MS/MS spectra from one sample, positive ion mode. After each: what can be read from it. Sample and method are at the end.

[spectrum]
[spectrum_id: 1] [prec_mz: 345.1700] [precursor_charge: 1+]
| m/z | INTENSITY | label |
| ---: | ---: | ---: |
| 105.0683 | 7 |  |
| 127.0420 | 5 |  |
| 131.0472 | 8 |  |
| 133.0651 | 16 | C9H9O+ |
| 135.0820 | 13 |  |
| 137.0599 | 100 | C8H9O2+ |
| 138.0653 | 9 |  |
| 151.0759 | 8 | C9H11O2+ (C11H14O3 lost) |
| 163.0760 | 34 | C10H11O2+ (C10H14O3 lost) |
| 181.0486 | 14 | C9H9O4+ (C11H16O lost) |
| 189.0903 | 6 | C12H13O2+ (C8H12O3 lost) |
| 235.1136 | 6 |  |
| 293.1763 | 5 |  |
| 295.1326 | 18 | C19H19O3+ (CH6O2 lost) |
| 296.1370 | 8 |  |
| 327.1622 | 25 |  |
| 328.1612 | 8 |  |
| 343.2098 | 6 |  |
ID: Ion formula C20H25O5+; adduct and structure open. Likely class: Dibenzylbutane lignans. Retention 3.3 min.

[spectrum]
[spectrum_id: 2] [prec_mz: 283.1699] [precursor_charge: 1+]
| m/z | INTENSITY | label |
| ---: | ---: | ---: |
| 107.0496 | 100 | C7H7O+ (C12H16O lost) |
| 108.0518 | 12 |  |
| 133.0637 | 5 | C9H9O+ (C10H14O lost) |
| 147.0813 | 8 | C10H11O+ (C9H12O lost) |
| 189.1286 | 19 | C13H17O+ (C6H6O lost) |
| 265.1460 | 8 |  |
| 283.1691 | 34 | C19H23O2+ (precursor) |
ID: Ion formula C19H23O2+; adduct and structure open. Retention 3.9 min.
Possible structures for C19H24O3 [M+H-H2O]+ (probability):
10% Centrolobol, Oc1ccc(CCCCC(O)CCc2ccc(O)cc2)cc1
90% none of these

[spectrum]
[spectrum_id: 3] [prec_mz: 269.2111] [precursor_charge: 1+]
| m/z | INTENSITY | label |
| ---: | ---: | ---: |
| 85.0672 | 8 |  |
| 95.0854 | 28 | C7H11+ (C9H18O3 lost) |
| 109.1011 | 8 | C8H13+ (C8H16O3 lost) |
| 121.0985 | 9 |  |
| 125.0979 | 12 |  |
| 133.1003 | 10 | C10H13+ (C6H16O3 lost) |
| 139.1153 | 9 |  |
| 147.1191 | 11 |  |
| 153.0897 | 8 |  |
| 193.1606 | 17 |  |
| 223.1683 | 9 | C14H23O2+ (C2H6O lost) |
| 233.1531 | 12 |  |
| 233.1892 | 16 | C16H25O+ (2 H2O lost) |
| 251.1650 | 12 |  |
| 251.2015 | 97 | C16H27O2+ (H2O lost) |
| 252.2005 | 27 |  |
| 253.1787 | 11 | C15H25O3+ (CH4 lost) |
| 269.2110 | 100 | C16H29O3+ (precursor) |
ID: Ion formula C16H29O3+; adduct and structure open. Retention 4.9 min.
Possible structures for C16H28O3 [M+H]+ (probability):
33% NP45, CC1(C)CCCC2(C)C1CCC(C)(O)C2CC(=O)O
67% none of these

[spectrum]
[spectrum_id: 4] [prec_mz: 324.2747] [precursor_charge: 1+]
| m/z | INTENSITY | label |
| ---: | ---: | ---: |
| 89.0594 | 11 | C4H9O2+ |
| 133.0853 | 15 | C6H13O3+ (C10H25NO2 lost) |
| 195.1222 | 24 | C8H19O5+ (C8H19N lost) |
| 201.1857 | 4 |  |
| 263.2229 | 7 | C14H31O4+ (C2H7NO lost) |
| 307.2486 | 100 | C16H35O5+ (NH3 lost) |
| 308.2520 | 21 |  |
| 309.2528 | 5 |  |
ID: Likely formula C16H34O5 ([M+NH4]+, ion C16H38NO5+). Retention 5.4 min.
Possible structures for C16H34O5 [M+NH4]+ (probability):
47% CCCCCCCCOCCOCCOCCOCCO
11% 2-[2-[2-[2-(6-methylheptoxy)ethoxy]ethoxy]ethoxy]ethanol, CC(C)CCCCCOCCOCCOCCOCCO
9% 2-[2-[2-[2-(5-methylheptoxy)ethoxy]ethoxy]ethoxy]ethanol, CCC(C)CCCCOCCOCCOCCOCCO
6% 2-[2-[2-[2-(3-methylheptoxy)ethoxy]ethoxy]ethoxy]ethanol, CCCCC(C)CCOCCOCCOCCOCCO
27% none of these

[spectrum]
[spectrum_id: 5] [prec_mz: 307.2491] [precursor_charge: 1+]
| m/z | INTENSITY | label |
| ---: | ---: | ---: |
| 89.0600 | 49 | C4H9O2+ |
| 107.0706 | 6 | C4H11O3+ |
| 113.1333 | 8 | C8H17+ (C8H18O5 lost) |
| 133.0868 | 46 | C6H13O3+ (C10H22O2 lost) |
| 151.0958 | 4 | C6H15O4+ (C10H20O lost) |
| 157.1584 | 10 | C10H21O+ (C6H14O4 lost) |
| 177.1133 | 19 | C8H17O4+ (C8H18O lost) |
| 193.1249 | 3 |  |
| 195.1235 | 56 | C8H19O5+ (C8H16 lost) |
| 196.1252 | 6 |  |
| 201.1861 | 17 | C12H25O2+ (C4H10O3 lost) |
| 202.1900 | 4 |  |
| 219.1931 | 5 |  |
| 245.2087 | 3 |  |
| 263.2220 | 4 | C14H31O4+ (C2H4O lost) |
| 291.1960 | 8 |  |
| 307.2496 | 100 | C16H35O5+ (precursor) |
ID: Ion formula C16H35O5+; adduct and structure open. Likely class: Organooxygen compounds. Retention 5.5 min.

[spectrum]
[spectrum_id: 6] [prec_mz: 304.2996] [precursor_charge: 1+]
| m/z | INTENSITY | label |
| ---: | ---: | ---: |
| 91.0540 | 13 | C7H7+ |
| 108.0886 | 5 |  |
| 133.1021 | 4 | C10H13+ (C11H25N lost) |
| 135.0425 | 4 |  |
| 136.1118 | 40 | C9H14N+ (C12H24 lost) |
| 137.1129 | 6 |  |
| 139.0750 | 5 |  |
| 139.1157 | 4 |  |
| 161.1352 | 4 |  |
| 186.0493 | 4 |  |
| 191.1024 | 4 |  |
| 199.1705 | 11 |  |
| 207.1482 | 4 |  |
| 208.1394 | 4 |  |
| 223.1424 | 4 |  |
| 289.1756 | 4 |  |
| 302.2776 | 4 |  |
| 304.3008 | 100 | C21H38N+ (precursor) |
ID: Ion formula C21H38N+; adduct and structure open. Retention 5.9 min.

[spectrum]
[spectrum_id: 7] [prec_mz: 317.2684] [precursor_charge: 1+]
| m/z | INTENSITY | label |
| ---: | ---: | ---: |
| 81.0716 | 14 |  |
| 95.0866 | 14 |  |
| 97.1033 | 22 |  |
| 107.0840 | 26 |  |
| 109.1010 | 23 | C8H13+ |
| 111.1155 | 16 |  |
| 141.1246 | 16 |  |
| 147.1175 | 14 | C11H15+ (C7H22O4 lost) |
| 155.1436 | 27 | C10H19O+ (C8H18O3 lost) |
| 245.2255 | 19 | C18H29+ (H8O4 lost) |
| 253.2519 | 15 | C17H33O+ (CH2O2 + H2O lost) |
| 263.2371 | 47 | C18H31O+ (3 H2O lost) |
| 265.2438 | 15 |  |
| 279.2323 | 24 |  |
| 281.2468 | 56 | C18H33O2+ (2 H2O lost) |
| 282.2501 | 22 |  |
| 299.2562 | 100 | C18H35O3+ (H2O lost) |
| 300.2602 | 15 |  |
ID: Likely formula C18H36O4 ([M+H]+, ion C18H37O4+). Retention 5.9 min.
Possible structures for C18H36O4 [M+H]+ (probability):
29% 9,10-Dihydroxystearic acid, CCCCCCCCC(O)C(O)CCCCCCCC(=O)O
4% 10,11-dihydroxy stearic acid, CCCCCCCC(O)C(O)CCCCCCCCC(=O)O
67% none of these

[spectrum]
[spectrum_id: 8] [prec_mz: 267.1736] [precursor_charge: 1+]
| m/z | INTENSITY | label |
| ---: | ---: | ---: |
| 98.9852 | 100 | H4O4P+ (C12H24 lost) |
| 155.0484 | 33 |  |
| 211.1098 | 18 | C8H20O4P+ (*OP(=O)(OCCCC)OCCCC) |
ID: C12H27O4P, seen as [M+H]+; assigned to Tributyl phosphate, CCCCOP(=O)(OCCCC)OCCCC. Likely class: Organic phosphoric acids and derivatives. Retention 6.1 min.
Possible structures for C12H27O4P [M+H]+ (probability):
92% Tributyl phosphate, CCCCOP(=O)(OCCCC)OCCCC
8% none of these

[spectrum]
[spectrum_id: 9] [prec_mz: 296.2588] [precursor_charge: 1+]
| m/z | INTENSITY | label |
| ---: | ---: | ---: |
| 95.0844 | 22 |  |
| 99.0824 | 8 |  |
| 107.0872 | 10 |  |
| 123.1166 | 17 | C9H15+ (C9H19NO2 lost) |
| 127.1107 | 41 | C8H15O+ (C10H19NO lost) |
| 135.1163 | 10 | C10H15+ (C8H19NO2 lost) |
| 137.1337 | 8 |  |
| 169.1224 | 22 | C10H17O2+ (C8H17N lost) |
| 169.1598 | 10 | C11H21O+ (C7H13NO lost) |
| 195.1389 | 7 | C12H19O2+ (C6H15N lost) |
| 237.2209 | 9 | C16H29O+ (C2H5NO lost) |
| 257.2467 | 7 | C16H33O2+ (C2HN lost) |
| 261.2212 | 9 | C18H29O+ (H2O + NH3 lost) |
| 277.2151 | 14 |  |
| 279.2314 | 100 | C18H31O2+ (NH3 lost) |
| 280.2363 | 16 |  |
| 294.2249 | 8 |  |
| 296.2585 | 60 | C18H34NO2+ (precursor) |
ID: Ion formula C18H34NO2+; adduct and structure open. Retention 6.1 min.

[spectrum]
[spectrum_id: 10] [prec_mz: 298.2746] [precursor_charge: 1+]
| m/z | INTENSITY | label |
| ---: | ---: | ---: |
| 95.0864 | 28 | C7H11+ |
| 97.1011 | 27 | C7H13+ |
| 109.1019 | 36 | C8H13+ (C10H23NO2 lost) |
| 121.1026 | 18 |  |
| 123.1158 | 18 | C9H15+ (C9H21NO2 lost) |
| 155.1431 | 13 | C10H19O+ (C8H17NO lost) |
| 156.1388 | 22 | C9H18NO+ (C9H18O lost) |
| 163.1494 | 15 |  |
| 165.1631 | 14 | C12H21+ (C6H15NO2 lost) |
| 179.1451 | 16 |  |
| 184.1744 | 15 |  |
| 245.2246 | 20 |  |
| 263.2356 | 79 | C18H31O+ (H2O + NH3 lost) |
| 264.2418 | 14 |  |
| 279.2313 | 30 |  |
| 280.2641 | 100 | C18H34NO+ (H2O lost) |
| 281.2503 | 21 |  |
| 298.2722 | 76 | C18H36NO2+ (precursor) |
ID: Ion formula C18H36NO2+; adduct and structure open. Retention 6.6 min.

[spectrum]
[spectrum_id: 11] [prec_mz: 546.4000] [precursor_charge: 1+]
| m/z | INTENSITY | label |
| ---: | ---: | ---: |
| 89.0601 | 11 |  |
| 121.0653 | 10 | C8H9O+ |
| 133.0862 | 40 |  |
| 147.0801 | 8 | C10H11O+ |
| 149.0947 | 7 |  |
| 165.0917 | 14 | C10H13O2+ |
| 177.1145 | 18 |  |
| 221.1436 | 7 |  |
| 247.2065 | 16 | C17H27O+ |
| 291.2326 | 23 | C19H31O2+ |
| 335.2534 | 6 |  |
| 401.2544 | 7 | C21H37O7+ (C8H19NO lost) |
| 403.2316 | 16 | C20H35O8+ (C9H21N lost) |
| 485.3369 | 6 |  |
| 527.3671 | 6 |  |
| 529.3722 | 83 | C29H53O8+ (NH3 lost) |
| 530.3758 | 17 |  |
| 546.3995 | 100 | C29H56NO8+ (precursor) |
ID: Ion formula C29H56NO8+; adduct and structure open. Likely class: Benzene and substituted derivatives. Retention 6.8 min.

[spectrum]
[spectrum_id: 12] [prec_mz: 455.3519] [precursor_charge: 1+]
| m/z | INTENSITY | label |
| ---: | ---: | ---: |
| 121.0995 | 4 |  |
| 143.0681 | 8 |  |
| 161.1349 | 4 |  |
| 189.1630 | 9 | C14H21+ |
| 207.1749 | 19 | C14H23O+ |
| 229.1572 | 16 | C16H21O+ |
| 230.1641 | 5 |  |
| 231.1743 | 4 | C16H23O+ |
| 233.1535 | 11 | C15H21O2+ |
| 247.1675 | 4 |  |
| 277.2144 | 3 |  |
| 395.3297 | 3 | C28H43O+ (C2H4O2 lost) |
| 419.3500 | 8 |  |
| 437.3413 | 13 | C30H45O2+ (H2O lost) |
| 438.3458 | 7 |  |
| 439.3478 | 4 |  |
| 453.3288 | 8 |  |
| 455.3523 | 100 | C30H47O3+ (precursor) |
ID: Ion formula C30H47O3+; adduct and structure open. Retention 7.2 min.

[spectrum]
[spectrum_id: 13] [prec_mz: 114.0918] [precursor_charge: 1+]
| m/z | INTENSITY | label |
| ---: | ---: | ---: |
| 86.0964 | 14 | C5H12N+ (CO lost) |
| 95.0601 | 16 |  |
| 97.0650 | 18 | C6H9O+ (NH3 lost) |
| 114.0912 | 100 | C6H12NO+ (precursor) |
ID: Likely formula C6H11NO ([M+H]+, ion C6H12NO+). Retention 7.3 min.
Possible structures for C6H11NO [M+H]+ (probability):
25% N-Formylpiperidine, O=CN1CCCCC1
5% 3-amino-3-methylpent-4-en-2-one, C=CC(C)(N)C(C)=O
3% 5-amino-3-methylpent-3-en-2-one, CC(=O)C(C)=CCN
67% none of these

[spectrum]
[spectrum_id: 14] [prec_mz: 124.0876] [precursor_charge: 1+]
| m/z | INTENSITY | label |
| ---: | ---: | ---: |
| 95.0872 | 8 |  |
| 108.0557 | 11 | C5H6N3+ (CH4 lost) |
| 124.0870 | 100 | C6H10N3+ (precursor) |
ID: Likely formula C6H9N3 ([M+H]+, ion C6H10N3+). Retention 7.5 min.
Possible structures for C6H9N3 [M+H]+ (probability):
15% Ampyzine, CN(C)c1cnccn1
85% none of these

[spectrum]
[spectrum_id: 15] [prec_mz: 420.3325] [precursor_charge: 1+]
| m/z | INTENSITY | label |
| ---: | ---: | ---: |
| 171.1389 | 100 | C10H19O2+ |
| 172.1409 | 13 |  |
| 215.1822 | 4 |  |
ID: Ion formula C22H46NO6+; adduct and structure open. This ion alone may not settle the call. Retention 7.7 min.

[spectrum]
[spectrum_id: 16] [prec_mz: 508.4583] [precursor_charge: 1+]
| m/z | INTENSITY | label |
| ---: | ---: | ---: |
| 89.0599 | 8 |  |
| 133.0859 | 23 |  |
| 177.1108 | 6 |  |
| 239.1514 | 10 |  |
| 491.4320 | 100 | C28H59O6+ (NH3 lost) |
| 492.4342 | 41 |  |
| 493.4340 | 8 |  |
| 508.4592 | 16 | C28H62NO6+ (precursor) |
ID: Likely formula C28H58O6 ([M+NH4]+, ion C28H62NO6+). Likely class: Organooxygen compounds. Retention 8.9 min.
Possible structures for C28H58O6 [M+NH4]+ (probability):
44% 2-[2-[2-[2-(2-octadecoxyethoxy)ethoxy]ethoxy]ethoxy]ethanol, CCCCCCCCCCCCCCCCCCOCCOCCOCCOCCOCCO
56% none of these

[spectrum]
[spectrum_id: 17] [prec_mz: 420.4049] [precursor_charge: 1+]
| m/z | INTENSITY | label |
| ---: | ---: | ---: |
| 89.0592 | 13 |  |
| 133.0856 | 19 |  |
| 149.0227 | 6 |  |
| 151.0974 | 41 | C6H15O4+ |
| 321.1405 | 4 |  |
| 341.3517 | 4 |  |
| 403.3775 | 100 | C24H51O4+ (NH3 lost) |
| 404.3813 | 34 |  |
| 405.3846 | 5 |  |
ID: Likely formula C24H50O4 ([M+NH4]+, ion C24H54NO4+). Retention 9.0 min.
Possible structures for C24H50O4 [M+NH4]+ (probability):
50% 2-[2-(2-octadecoxyethoxy)ethoxy]ethanol, CCCCCCCCCCCCCCCCCCOCCOCCOCCO
3% CC(C)CCCCCCCCCCCCCCCOCCOCCOCCO (in silico)
47% none of these

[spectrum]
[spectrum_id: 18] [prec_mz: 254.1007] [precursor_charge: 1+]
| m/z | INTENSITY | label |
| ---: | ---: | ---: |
| 86.0617 | 5 |  |
| 87.0447 | 12 | C4H7O2+ (C6H10NNaO3 lost) |
| 172.0971 | 100 | C8H14NO3+ (C2H3NaO2 lost) |
| 173.0994 | 10 |  |
| 194.0775 | 7 | C8H13NNaO3+ (C2H4O2 lost) |
| 195.0848 | 5 |  |
| 219.2254 | 4 |  |
| 254.1004 | 89 | C10H17NNaO5+ (precursor) |
ID: Likely formula C10H17NO5 ([M+Na]+, ion C10H17NNaO5+). Likely class: Carboxylic acids and derivatives. This ion alone may not settle the call. Retention 9.1 min.

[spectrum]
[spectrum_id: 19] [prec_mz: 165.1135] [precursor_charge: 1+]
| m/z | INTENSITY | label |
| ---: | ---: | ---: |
| 86.0596 | 8 |  |
| 107.0612 | 28 | C6H7N2+ (C2H6N2 lost) |
| 108.0641 | 6 |  |
| 116.9611 | 5 |  |
| 122.0738 | 7 |  |
| 123.0828 | 7 |  |
| 124.0864 | 21 | C6H10N3+ (C2H3N lost) |
| 125.0822 | 9 | C5H9N4+ (C3H4 lost) |
| 126.0828 | 6 |  |
| 127.9829 | 6 |  |
| 148.0863 | 33 | C8H10N3+ (NH3 lost) |
| 148.1229 | 1 |  |
| 149.0794 | 7 |  |
| 149.9017 | 1 |  |
| 165.1130 | 100 | C8H13N4+ (precursor) |
ID: Ion formula C8H13N4+; adduct and structure open. Retention 9.9 min.

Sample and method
Listed for the study as a whole: Homo sapiens, environmental samples
Mass spectrometer: maXis
Preparation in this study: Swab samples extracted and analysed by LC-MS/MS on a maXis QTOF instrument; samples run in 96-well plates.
Material: house floor surface
Project: Amazon skin and environmental samples
